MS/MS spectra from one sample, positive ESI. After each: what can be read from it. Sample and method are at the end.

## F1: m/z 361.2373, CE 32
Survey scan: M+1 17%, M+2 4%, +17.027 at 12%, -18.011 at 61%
strong (>30%): 343.227 [C22H31O3+ loss of H2O] 325.217 [C22H29O2+ loss of 2 H2O]
medium (5-30%): 213.127 [C15H17O+] 231.138 [C15H19O2+] 145.102 [C11H13+] 119.086 [C9H11+] 131.086 [C10H11+] 137.097 [C9H13O+] 307.207 [C22H27O+ loss of 3 H2O] 81.070 [C6H9+] 95.085 [C7H11+] 133.102 [C10H13+] 91.054 [C7H7+] 245.154 [C16H21O2+] 227.141 171.119 185.134 143.086 [C11H11+] 159.119 183.119 347.152 93.070 [C7H9+] 129.070 [C10H9+] 201.128 [C14H17O+] 105.070 [C8H9+] 117.070 [C9H9+] 173.098 169.101 [C13H13+] 147.117 [C11H15+] 133.067 315.237 147.080 [C10H11O+] 79.055 [C6H7+] 173.134 107.086 [C8H11+] 157.102 [C12H13+]
Annotation?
Ion formula C22H33O4+; adduct and structure open. Estimated probability 1.00. Retention 656 s.

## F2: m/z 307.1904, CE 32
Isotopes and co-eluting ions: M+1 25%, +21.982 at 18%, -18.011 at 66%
strong (>30%): 289.180 [C18H25O3+ loss of H2O] 117.070 [C9H9+] 131.086 [C10H11+] 261.185 243.175 [C17H23O+ loss of CH2O2 + H2O] 271.170 [C18H23O2+ loss of 2 H2O] 71.013 [C3H3O2+] 91.054 [C7H7+] 81.070 [C6H9+] 119.086 [C9H11+] 67.054 [C5H7+] 105.070 [C8H9+] 129.070 [C10H9+] 81.034 145.101 [C11H13+] 201.163 [C15H21+] 145.065 [C10H9O+] 93.070 [C7H9+] 147.080 [C10H11O+] 217.159 [C15H21O+ loss of C3H6O3] 143.086 [C11H11+] 219.175 [C15H23O+ loss of C3H4O3] 121.101 [C9H13+] 141.070 [C11H9+] 175.146 79.054 [C6H7+] 225.165 215.180 247.171 159.081
medium (5-30%): 95.086 [C7H11+] 169.101 133.101 [C10H13+] 229.160 107.086 [C8H11+] 133.065 [C9H9O+]
Identity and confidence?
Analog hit: Prostaglandin E2 | CCCCCC(O)C=CC1C(O)CC(=O)C1CC=CCCCC(=O)O | [M+H-H2O]+ | delta -28.0313 | -C2H4. That gives C18H27O4+. The link is tentative. Retention 668 s.

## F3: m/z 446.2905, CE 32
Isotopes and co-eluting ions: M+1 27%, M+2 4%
strong (>30%): 446.291 [C26H40NO5+ precursor]
medium (5-30%): 234.149 [C14H20NO2+] 217.146 [C14H19NO+•] 274.218
weak (<5%): 319.214 [C19H29NO3+•] 400.285 [C25H38NO3+ loss of CH2O2] 120.081 [C8H10N+] 246.149 [C15H20NO2+] 263.151 [C15H21NO3+•] 204.139 [C13H18NO+] 247.156 [C15H21NO2+•] 320.221 260.165 [C16H22NO2+] 221.141 232.131 188.144 [C13H18N+] 428.273 146.095 261.170 [C13H25O5+] 233.142 [C14H19NO2+•] 132.081 [C9H10N+] 162.128 [C11H16N+] 200.144 [C14H18N+] 248.166 147.106 205.147 [C13H19NO+•] 195.125 [C11H17NO2+•] 107.073 [C7H9N+•] 208.133 [C12H18NO2+] 331.217 159.106 186.128 [C13H16N+] 144.082 216.140 [C14H18NO+] 81.070 [C6H9+] 174.129
What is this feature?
Ion formula C26H40NO5+; adduct and structure open. Estimated probability 0.91. Retention 651 s.

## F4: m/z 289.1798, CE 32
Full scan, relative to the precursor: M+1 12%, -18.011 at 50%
strong (>30%): 289.180 [C18H25O3+ precursor] 271.169 [C18H23O2+ loss of H2O] 81.034 [C5H5O+] 243.175 155.086 [C12H11+]
medium (5-30%): 129.070 [C10H9+] 169.102 [C13H13+] 117.070 [C9H9+] 229.160 [C16H21O+ loss of C2H4O2] 145.065 [C10H9O+] 143.086 [C11H11+] 131.086 [C10H11+] 187.076 225.164 [C17H21+ loss of CH2O2 + H2O] 159.081 [C11H11O+] 201.091 [C13H13O2+ loss of C5H12O] 91.054 [C7H7+] 173.097 [C12H13O+] 81.070 [C6H9+] 183.081 141.070 145.102 [C11H13+] 53.039 [C4H5+] 133.065 67.054 [C5H7+] 227.140 157.102 [C12H13+] 173.060 147.081 253.159 [C18H21O+ loss of 2 H2O] 105.070 [C8H9+] 69.070 [C5H9+] 201.162 217.160 [C15H21O+ loss of C3H4O2] 199.148 [C15H19+ loss of C3H6O3] 93.070 [C7H9+]
What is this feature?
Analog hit: Arbaprostil | CCCCCC(C)(O)C=CC1C(O)CC(=O)C1CC=CCCCC(=O)O | [M+H-2H2O]+ | delta -42.0470 | -C3H6. That gives C18H25O3+. The scaffold is a hypothesis. Co-elutes with F2, which gives this ion as a fragment: possibly formed in the source. Retention 669 s.

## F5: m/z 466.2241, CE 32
strong (>30%): 148.004 [C2H7NNaO3S+]
medium (5-30%): 448.193 420.311 84.081 [C5H10N+] 341.214 [C17H34NaO3S+]
weak (<5%): 406.299 402.300 360.292 81.070 [C6H9+] 323.201 [C17H32NaO2S+] 86.096 [C5H12N+] 456.804 99.080 340.231 71.086 95.085 72.081 55.055 348.183 69.070
What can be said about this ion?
Likely formula C22H37NO6S ([M+Na]+, ion C22H37NNaO6S+). Estimated probability 0.91. Retention 664 s.

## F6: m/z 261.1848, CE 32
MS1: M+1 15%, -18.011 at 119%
strong (>30%): 261.186 [C17H25O2+ precursor]
medium (5-30%): 243.174 [C17H23O+ loss of H2O] 131.086 [C10H11+] 201.164 [C15H21+ loss of C2H4O2] 145.101 [C11H13+] 117.070 [C9H9+] 215.180 [C16H23+ loss of CH2O2] 189.163 [C14H21+ loss of C3H4O2] 91.054 [C7H7+] 71.013 [C3H3O2+] 81.070 [C6H9+] 119.086 [C9H11+] 105.070 [C8H9+] 93.070 [C7H9+] 159.117 [C12H15+] 67.054 [C5H7+] 133.101 [C10H13+] 135.117 [C10H15+] 121.101 [C9H13+] 107.085 [C8H11+] 95.086 [C7H11+] 173.097 [C12H13O+ loss of C5H12O] 163.076 [C10H11O2+ loss of C7H14] 147.117 [C11H15+] 79.054 [C6H7+] 109.102 [C8H13+] 217.158 225.164 [C17H21+ loss of 2 H2O] 169.101 199.149 [C15H19+ loss of C2H6O2] 177.092 [C11H13O2+ loss of C6H12] 191.178
weak (<5%): 187.112 [C13H15O+ loss of C4H10O] 173.133 [C13H17+ loss of C4H8O2] 147.081 [C10H11O+] 233.193
What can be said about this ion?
Ion formula C17H25O2+; adduct and structure open. Estimated probability 0.99. Retention 670 s.

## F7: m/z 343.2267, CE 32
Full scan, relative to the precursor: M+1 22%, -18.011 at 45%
strong (>30%): 343.227 [C22H31O3+ precursor] 325.217 [C22H29O2+ loss of H2O]
medium (5-30%): 213.127 [C15H17O+] 307.206 [C22H27O+ loss of 2 H2O] 145.101 [C11H13+] 231.138 [C15H19O2+] 137.096 [C9H13O+] 131.085 [C10H11+] 119.086 [C9H11+] 81.070 [C6H9+] 171.117 [C13H15+] 143.086 [C11H11+] 95.086 [C7H11+] 185.133 [C14H17+] 159.118 [C12H15+] 93.070 [C7H9+] 173.097 [C12H13O+] 201.127 227.141 169.100 [C13H13+] 133.101 [C10H13+] 105.070 [C8H9+] 129.070 [C10H9+] 157.102 [C12H13+] 107.086 [C8H11+] 183.116 [C14H15+] 91.054 [C7H7+] 117.070 [C9H9+] 79.054 [C6H7+] 171.081 [C12H11O+] 133.065 [C9H9O+] 195.117 [C15H15+] 173.134 [C13H17+] 159.081 [C11H11O+] 147.081 [C10H11O+] 145.066
Best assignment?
Ion formula C22H31O3+; adduct and structure open. Estimated probability 1.00. Retention 657 s.

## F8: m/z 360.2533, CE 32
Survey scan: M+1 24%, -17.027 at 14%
strong (>30%): 360.254 [C22H34NO3+ precursor]
medium (5-30%): 177.115 [C11H15NO+•] 233.178 [C15H23NO+•] 190.123 [C12H16NO+] 176.107 [C11H14NO+]
weak (<5%): 163.099 [C10H13NO+•] 162.091 [C10H12NO+] 124.076 [C7H10NO+] 234.186 [C15H24NO+] 204.139 [C13H18NO+] 191.131 189.153 125.084 202.160 [C14H20N+] 137.083 132.082 [C9H10N+] 119.073 146.097 [C10H12N+] 90.057 151.101 218.155 133.089 106.065 94.066 176.142
What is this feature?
Ion formula C22H34NO3+; adduct and structure open. Estimated probability 0.90. Retention 662 s.

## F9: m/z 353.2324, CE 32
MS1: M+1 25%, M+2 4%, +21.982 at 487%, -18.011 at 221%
strong (>30%): 317.211 [C20H29O3+ loss of 2 H2O] 299.201 [C20H27O2+ loss of 3 H2O] 81.070 [C6H9+] 281.190 [C20H25O+ loss of H8O4] 289.216 [C19H29O2+ loss of CH2O2 + H2O] 271.207 [C19H27O+ loss of CH6O4] 335.223 [C20H31O4+ loss of H2O] 67.054 [C5H7+]
medium (5-30%): 93.070 [C7H9+] 173.097 [C12H13O+] 131.086 [C10H11+] 145.102 [C11H13+] 95.086 [C7H11+] 119.086 [C9H11+] 147.081 [C10H11O+] 169.102 [C13H13+] 159.117 [C12H15+] 203.181 187.112 [C13H15O+] 105.070 [C8H9+] 155.086 [C12H11+] 253.197 121.101 [C9H13+] 133.101 [C10H13+] 107.086 [C8H11+] 353.234 [C20H33O5+ precursor] 117.070 [C9H9+] 147.117 [C11H15+] 161.133 [C12H17+] 123.117 [C9H15+] 157.103 109.101 [C8H13+] 91.054 [C7H7+] 129.070 [C10H9+] 79.054 [C6H7+] 109.066 [C7H9O+]
Best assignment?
Likely formula C20H32O5 ([M+H]+, ion C20H33O5+). Estimated probability 0.70. Retention 652 s.
Structure candidates for C20H32O5 [M+H]+, most likely first: 15-keto Prostaglandin E1, CCCCCC(=O)C=CC1C(O)CC(=O)C1CCCCCCC(=O)O 0.14 | 20-hydroxy prostaglandin A1, O=C(O)CCCCCCC1C(=O)C=CC1C=CC(O)CCCCCO 0.08 | not listed 0.78

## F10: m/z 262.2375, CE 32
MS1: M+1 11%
strong (>30%): 262.238 [C14H32NO3+ precursor] 214.217 [C13H28NO+ loss of CH4O2]
medium (5-30%): 122.081 [C4H12NO3+]
weak (<5%): 88.076 [C4H10NO+] 74.060 [C3H8NO+] 56.050 [C3H6N+] 118.087 [C5H12NO2+] 58.065 [C3H8N+] 244.227 [C14H30NO2+ loss of H2O] 57.070 [C4H9+] 248.903 84.959 71.086 85.101 174.901 153.040
Annotation?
Ion formula C14H32NO3+; adduct and structure open. Estimated probability 0.98. Retention 655 s.

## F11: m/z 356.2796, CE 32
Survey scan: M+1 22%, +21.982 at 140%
strong (>30%): 356.281 [C20H38NO4+ precursor] 58.065 [C3H8N+]
medium (5-30%): 123.118 [C9H15+] 140.144 [C9H18N+] 81.070 [C6H9+] 86.097 [C5H12N+] 84.080 [C5H10N+]
weak (<5%): 320.232 95.085 [C7H11+] 338.247 103.868 134.118 [C6H16NO2+]
Best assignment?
Likely formula C20H37NO4 ([M+H]+, ion C20H38NO4+). Estimated probability 0.97. Retention 653 s.
Structure candidates for C20H37NO4 [M+H]+, most likely first: COC(=O)CCCCCCCCC(=O)OC1CC(C)(C)NC(C)(C)C1 (in silico) 0.11 | CCC(C)(CC(C)(C)C(=O)OC)C(=O)OC1CC(C)(C)NC(C)(C)C1 0.03 | not listed 0.86

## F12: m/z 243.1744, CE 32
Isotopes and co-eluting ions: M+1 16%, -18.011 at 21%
strong (>30%): 243.175 [C17H23O+ precursor]
medium (5-30%): 173.097 [C12H13O+ loss of C5H10] 159.081 [C11H11O+ loss of C6H12] 131.086 [C10H11+] 225.164 [C17H21+ loss of H2O] 117.070 [C9H9+] 187.112 [C13H15O+ loss of C4H8] 145.065 [C10H9O+ loss of C7H14] 169.101 [C13H13+ loss of C4H10O] 145.101 [C11H13+ loss of C6H10O] 215.180 [C16H23+ loss of CO] 155.086 [C12H11+ loss of C5H12O]
weak (<5%): 91.054 [C7H7+] 129.070 [C10H9+] 141.070 [C11H9+] 143.085 [C11H11+] 199.149 [C15H19+ loss of C2H4O] 107.049 [C7H7O+] 105.070 [C8H9+] 201.164 [C15H21+ loss of C2H2O] 159.117 [C12H15+ loss of C5H8O] 133.065 [C9H9O+] 183.117 [C14H15+ loss of C3H8O] 147.082 [C10H11O+ loss of C7H12] 79.054 [C6H7+] 81.070 [C6H9+] 93.070 [C7H9+] 67.054 [C5H7+] 157.101 [C12H13+ loss of C5H10O] 55.055 [C4H7+] 201.127 119.085 [C9H11+] 147.116 [C11H15+ loss of C6H8O] 131.052 161.132 [C12H17+ loss of C5H6O] 133.100
What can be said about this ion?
Ion formula C17H23O+; adduct and structure open. Estimated probability 1.00. Possibly an in-source product of F6. Retention 669 s.

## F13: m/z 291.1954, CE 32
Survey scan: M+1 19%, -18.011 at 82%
strong (>30%): 291.195 [C18H27O3+ precursor] 273.185 [C18H25O2+ loss of H2O] 245.190 [C17H25O+ loss of CH2O2] 227.180 [C17H23+ loss of CH2O2 + H2O] 193.122 [C12H17O2+ loss of C6H10O]
medium (5-30%): 171.117 [C13H15+] 119.086 [C9H11+] 133.101 [C10H13+] 157.102 [C12H13+] 161.096 [C11H13O+] 147.117 [C11H15+] 131.086 [C10H11+] 95.086 [C7H11+] 255.173 67.054 [C5H7+] 143.086 [C11H11+] 145.101 [C11H13+] 147.081 [C10H11O+] 91.054 [C7H7+] 125.060 175.111 [C12H15O+] 129.071 [C10H9+] 109.101 [C8H13+] 93.070 [C7H9+] 185.133 [C14H17+] 105.070 [C8H9+] 217.195 [C16H25+ loss of C2H2O3] 111.081 81.070 [C6H9+] 117.070 [C9H9+] 165.127 [C11H17O+] 203.107 [C13H15O2+ loss of C5H12O] 107.085 [C8H11+] 189.090 [C12H13O2+] 121.101 [C9H13+] 55.055
Best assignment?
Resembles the [M+H]+ spectrum of parthenolide (C=C1C(=O)OC2C1CCC(C)=CCCC1(C)OC21, m/z 249.1485); the precursor differs by +C3H6. So [M+H]+ of C18H26O3. The link is tentative. Retention 657 s.

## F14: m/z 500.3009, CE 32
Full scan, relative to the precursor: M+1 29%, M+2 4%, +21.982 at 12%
strong (>30%): 500.301 [C29H42NO6+ precursor]
medium (5-30%): 454.295 [C28H40NO4+ loss of CH2O2]
weak (<5%): 336.255 [C20H34NO3+] 123.045 [C7H7O2+] 482.289 [C29H40NO5+ loss of H2O] 340.190 [C18H28O6+•] 121.065 [C8H9O+] 136.076 [C8H10NO+] 236.165 [C14H22NO2+] 71.086 [C5H11+] 119.050 [C8H7O+] 222.149 [C13H20NO2+] 99.081 [C6H11O+] 318.243 [C20H32NO2+] 159.117 [C12H15+] 436.282 147.044 [C9H7O2+] 107.050 [C7H7O+] 125.064 294.172 205.122 [C13H17O2+] 165.056 334.235 187.112 [C13H15O+] 145.101 [C11H13+] 91.054 [C7H7+] 105.069 [C8H9+]
Best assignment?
Ion formula C29H42NO6+; adduct and structure open. Class: Carboxylic acids and derivatives. Estimated probability 0.99. Retention 657 s.

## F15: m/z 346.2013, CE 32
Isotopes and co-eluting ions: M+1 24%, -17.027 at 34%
strong (>30%): 346.200 [C20H28NO4+ precursor]
medium (5-30%): 191.094 [C11H13NO2+•] 247.157 [C15H21NO2+•] 204.102 [C12H14NO2+] 190.087 [C11H12NO2+] 177.079 [C10H11NO2+•]
weak (<5%): 176.071 [C10H10NO2+] 248.165 [C15H22NO2+ loss of C5H6O2] 151.062 [C8H9NO2+•] 328.230 144.081 [C10H10N+] 138.054 300.193 218.117 [C13H16NO2+] 205.109 139.062 202.159 [C14H20N+] 145.088 310.221 158.098 288.202 81.033 [C5H5O+] 191.056 106.065 [C7H8N+] 169.101 [C13H13+] 81.070 [C6H9+] 184.118 260.159 204.058 186.139 105.069 318.924 129.069 131.072 69.070 287.185
Which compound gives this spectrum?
Ion formula C20H28NO4+; adduct and structure open. Estimated probability 0.96. Retention 664 s.

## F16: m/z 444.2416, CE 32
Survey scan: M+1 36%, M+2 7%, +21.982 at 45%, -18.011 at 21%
strong (>30%): 126.022 [C2H8NO3S+] 301.216 [C20H29O2+] 319.227 [C20H31O3+]
medium (5-30%): 400.289 426.227 81.070 [C6H9+] 67.055 [C5H7+] 315.194 95.086 [C7H11+] 84.081 [C5H10N+] 147.117 [C11H15+] 273.223 131.086 [C10H11+] 283.206 [C20H27O+] 247.206 [C17H27O+] 145.102 [C11H13+] 93.070 [C7H9+] 133.102 [C10H13+] 173.132 [C13H17+] 109.102 [C8H13+] 119.087 [C9H11+] 72.081 [C4H10N+] 121.102 [C9H13+] 161.132 [C12H17+]
weak (<5%): 203.142 107.085 [C8H11+] 275.202 374.238 135.116 [C10H15+] 255.212 [C19H27+] 99.080 [C6H11O+] 105.070 [C8H9+] 185.133 [C14H17+] 229.196 [C17H25+] 159.118 372.221 [C19H34NO4S+ loss of C3H4O2]
What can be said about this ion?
Ion formula C22H38NO6S+; adduct and structure open. Estimated probability 0.93. Retention 663 s.

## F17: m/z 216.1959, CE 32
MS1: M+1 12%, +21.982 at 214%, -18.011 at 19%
strong (>30%): 163.148 [C12H19+ loss of 2 H2O + NH3] 181.159 [C12H21O+ loss of H2O + NH3] 83.086 [C6H11+] 198.185 [C12H24NO+ loss of H2O] 97.101 [C7H13+]
medium (5-30%): 107.086 [C8H11+] 81.070 [C6H9+] 69.070 [C5H9+] 121.101 [C9H13+ loss of C3H13NO2] 95.086 [C7H11+] 125.096 111.080 [C7H11O+] 99.081 [C6H11O+] 97.065 [C6H9O+] 55.055 [C4H7+] 216.197 [C12H26NO2+ precursor] 93.070 [C7H9+] 109.101 [C8H13+] 123.118 [C9H15+ loss of C3H11NO2] 57.070 [C4H9+] 139.112 [C9H15O+ loss of C3H11NO] 199.171 135.117 [C10H15+ loss of C2H11NO2] 189.022 202.965 100.077 [C5H10NO+] 85.065 [C5H9O+] 71.086 [C5H11+] 114.092 [C6H12NO+]
weak (<5%): 71.049 [C4H7O+] 188.025 67.054 [C5H7+] 139.150 111.118 [C8H15+] 85.102 [C6H13+] 83.050
Identity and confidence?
Ion formula C12H26NO2+; adduct and structure open. Class: Fatty Acyls. Estimated probability 1.00. Retention 666 s.

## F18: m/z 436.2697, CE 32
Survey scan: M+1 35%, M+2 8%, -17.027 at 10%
strong (>30%): 436.270 [C24H38NO6+ precursor]
medium (5-30%): 336.181 [C18H26NO5+] 292.154 [C16H22NO4+] 107.073 [C7H9N+•] 165.079 [C9H11NO2+•] 392.243 [C22H34NO5+ loss of C2H4O]
weak (<5%): 209.104 108.081 [C7H10N+] 120.081 [C8H10N+] 166.086 [C9H12NO2+] 418.263 290.176 [C17H24NO3+] 246.148 [C15H20NO2+] 233.141 [C14H19NO2+•] 106.065 [C7H8N+] 119.072 146.097 [C10H12N+] 196.096 [C10H14NO3+] 132.081 [C9H10N+] 72.081 [C4H10N+] 208.096 210.112 274.138 164.071 [C9H10NO2+] 81.070 [C6H9+] 374.234 [C22H32NO4+ loss of C2H6O2] 318.169 118.065 [C8H8N+] 164.107 [C10H14NO+] 84.081 [C5H10N+] 390.272 310.200 92.062 228.139 [C15H18NO+] 190.087 [C11H12NO2+] 122.097
What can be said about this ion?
Ion formula probably C24H38NO6+. Estimated probability 0.78. Retention 653 s.

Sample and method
Sample origin: Homo sapiens
Instrument: Thermo Q Exactive HF-X Orbitrap
Birth outcome: Live birth
Clinical group: low semen quality
Material: seminal plasma
This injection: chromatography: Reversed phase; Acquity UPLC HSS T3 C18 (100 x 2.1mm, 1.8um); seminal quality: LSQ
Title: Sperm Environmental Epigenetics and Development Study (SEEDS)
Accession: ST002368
